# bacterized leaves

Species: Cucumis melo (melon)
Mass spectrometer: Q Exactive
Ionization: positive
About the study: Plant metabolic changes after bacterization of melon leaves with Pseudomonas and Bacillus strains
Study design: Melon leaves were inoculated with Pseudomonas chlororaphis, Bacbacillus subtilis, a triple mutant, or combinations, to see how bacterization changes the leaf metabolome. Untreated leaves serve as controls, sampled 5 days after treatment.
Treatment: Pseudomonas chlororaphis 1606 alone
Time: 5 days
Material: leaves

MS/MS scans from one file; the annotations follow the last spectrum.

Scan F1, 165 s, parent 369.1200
strong (>30%): 175.039 [C10H7O3+] 207.065 [C11H11O4+]
medium (5-30%): 81.034 [C5H5O+] 91.054 [C7H7+] 119.049 [C8H7O+] 147.044 [C9H7O2+] 351.107 [C17H19O8+ (H2O lost)]
weak (<5%): 109.028 [C6H5O2+]
Scan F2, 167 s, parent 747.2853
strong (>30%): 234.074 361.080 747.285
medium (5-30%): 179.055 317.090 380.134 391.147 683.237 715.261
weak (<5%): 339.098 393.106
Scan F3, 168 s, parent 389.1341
strong (>30%): 136.076 [C8H10NO+] 287.102 [C15H15N2O4+] 305.113 [C15H17N2O5+ (C4H4O2 lost)] 329.113 [C17H17N2O5+ (C2H4O2 lost)] 357.108 [C18H17N2O6+ (CH4O lost)]
medium (5-30%): 154.050 [C7H8NO3+] 160.040 [C9H6NO2+] 164.071 [C9H10NO2+] 166.086 [C9H12NO2+] 241.097 [C14H13N2O2+] 255.113 [C15H15N2O2+] 259.108 [C14H15N2O3+] 269.092 [C15H13N2O3+] 277.118 [C14H17N2O4+] 283.108 [C16H15N2O3+] 311.102 [C17H15N2O4+ (C2H6O3 lost)] 339.098 [C18H15N2O5+ (CH6O2 lost)] 343.127
weak (<5%): 108.081 [C7H10N+] 213.102 [C13H13N2O+] 295.109 [C17H15N2O3+ (C2H6O4 lost)] 389.139 [precursor]
Scan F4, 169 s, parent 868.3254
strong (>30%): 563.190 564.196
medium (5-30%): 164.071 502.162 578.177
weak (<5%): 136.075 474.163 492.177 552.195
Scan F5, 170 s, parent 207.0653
strong (>30%): 91.054 [C7H7+] 119.049 [C8H7O+ (C3H4O3 lost)] 147.044 [C9H7O2+ (C2H4O2 lost)] 175.039 [C10H7O3+ (CH4O lost)] 207.065 [precursor]
medium (5-30%): 179.070 [C10H11O3+ (CO lost)] 192.041
weak (<5%): 165.128
Scan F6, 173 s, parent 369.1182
strong (>30%): 175.039 [C10H7O3+] 207.065 [C11H11O4+]
medium (5-30%): 81.034 [C5H5O+] 119.049 [C8H7O+] 147.044 [C9H7O2+] 351.108 [C17H19O8+ (H2O lost)]
weak (<5%): 109.028 [C6H5O2+]
Scan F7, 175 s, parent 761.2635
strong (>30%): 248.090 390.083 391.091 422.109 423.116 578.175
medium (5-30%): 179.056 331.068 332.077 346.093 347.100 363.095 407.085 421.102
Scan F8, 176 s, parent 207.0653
strong (>30%): 91.054 [C7H7+] 119.049 [C8H7O+ (C3H4O3 lost)] 147.044 [C9H7O2+ (C2H4O2 lost)] 175.039 [C10H7O3+ (CH4O lost)] 207.065 [precursor]
medium (5-30%): 179.070 [C10H11O3+ (CO lost)] 192.042
Scan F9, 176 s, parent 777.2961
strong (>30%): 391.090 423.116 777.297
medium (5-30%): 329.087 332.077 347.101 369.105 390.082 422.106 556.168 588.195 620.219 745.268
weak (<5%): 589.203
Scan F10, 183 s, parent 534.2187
strong (>30%): 145.101 [C11H13+] 173.096 [C12H13O+] 205.122 [C13H17O2+] 215.107 [C14H15O2+] 233.117 [C14H17O3+]
medium (5-30%): 105.070 [C8H9+] 133.065 [C9H9O+] 139.039 [C7H7O3+] 159.117 [C12H15+] 161.096 [C11H13O+] 187.112 [C13H15O+] 197.096 [C14H13O+] 337.127 [C17H21O7+]
weak (<5%): 121.065 [C8H9O+] 133.101 [C10H13+] 169.101 [C13H13+] 189.127 [C13H17O+]
Scan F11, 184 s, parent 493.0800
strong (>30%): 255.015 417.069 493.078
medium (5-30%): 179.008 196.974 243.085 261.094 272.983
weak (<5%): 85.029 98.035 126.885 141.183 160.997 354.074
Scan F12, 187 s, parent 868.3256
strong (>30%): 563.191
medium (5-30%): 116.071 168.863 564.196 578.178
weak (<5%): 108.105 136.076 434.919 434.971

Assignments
F1 (369.1200): Ion formula C17H21O9+; adduct and structure open.
F2 (747.2853): Not annotated.
F3 (389.1341): Ion formula C19H21N2O7+; adduct and structure open.
F4 (868.3254): Not annotated.
F5 (207.0653): Ion formula C11H11O4+; adduct and structure open.
F6 (369.1182): Ion formula C17H21O9+; adduct and structure open.
F7 (761.2635): Unassigned.
F8 (207.0653): Ion formula C11H11O4+; adduct and structure open.
F9 (777.2961): Unknown.
F10 (534.2187): Likely formula C23H32O13 ([M+NH4]+, ion C23H36NO13+).
F11 (493.0800): Unassigned.
F12 (868.3256): Unassigned.
